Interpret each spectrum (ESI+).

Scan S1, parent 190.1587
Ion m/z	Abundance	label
50.9160	14
148.1119	173	C10H14N+
149.0234	39
159.0624	23
168.8371	17
174.1272	21	C12H16N+
179.1756	19
190.1587	999	C13H20N+ precursor
-> Ion formula C13H20N+; adduct and structure open. RT = 562 s.
Possible structures for C13H19N [M+H]+ (probability): 3,3-dimethyl-6-propan-2-yl-1,2-dihydroindole, CC(C)c1ccc2c(c1)NCC2(C)C 4% | 2-methyl-8-propan-2-yl-1,2,3,4-tetrahydroquinoline, CC1CCc2cccc(C(C)C)c2N1 4% | 3,3-dimethyl-7-propan-2-yl-1,2-dihydroindole, CC(C)c1cccc2c1NCC2(C)C 4% | none of these 88%

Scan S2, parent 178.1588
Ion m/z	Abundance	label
134.0961	95	C9H12N+
136.1114	22	C9H14N+
178.1588	999	C12H20N+ precursor
-> Likely formula C12H19N ([M+H]+, ion C12H20N+). RT = 568 s

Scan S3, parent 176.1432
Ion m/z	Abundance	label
120.9629	13
134.0718	14
134.0960	158	C9H12N+
153.9371	28
156.0237	12
161.1202	16
176.1432	999	C12H18N+ precursor
-> Ion formula C12H18N+; adduct and structure open. RT = 569 s

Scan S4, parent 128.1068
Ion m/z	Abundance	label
59.9307	51
69.0702	131	C5H9+
70.0653	157	C4H8N+
77.9773	23
88.0760	39	C4H10NO+
104.9517	31
108.9083	29
111.0920	25
118.9675	62
128.1068	999	C7H14NO+ precursor
-> Ion formula C7H14NO+; adduct and structure open. RT = 572 s.
Possible structures for C7H13NO [M+H]+ (probability): 1-acetylpiperidine, CC(=O)N1CCCCC1 13% | none of these 87%

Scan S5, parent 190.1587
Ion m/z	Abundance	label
61.0378	27
87.9773	54
104.0082	49
129.9447	33
148.1119	320	C10H14N+
190.1586	999	C13H20N+ precursor
-> Ion formula C13H20N+; adduct and structure open. RT = 703 s

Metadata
Source: Rattus
Mass spectrometer: Q Exactive
Preparation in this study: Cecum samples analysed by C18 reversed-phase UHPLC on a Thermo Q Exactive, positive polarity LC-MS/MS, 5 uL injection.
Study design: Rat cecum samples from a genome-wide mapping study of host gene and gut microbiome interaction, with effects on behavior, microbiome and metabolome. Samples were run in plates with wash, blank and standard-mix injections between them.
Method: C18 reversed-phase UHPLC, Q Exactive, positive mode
Material: cecum
Dataset: SEED - Rat Cecum
Tags: SEED, CMI, rat, cecum
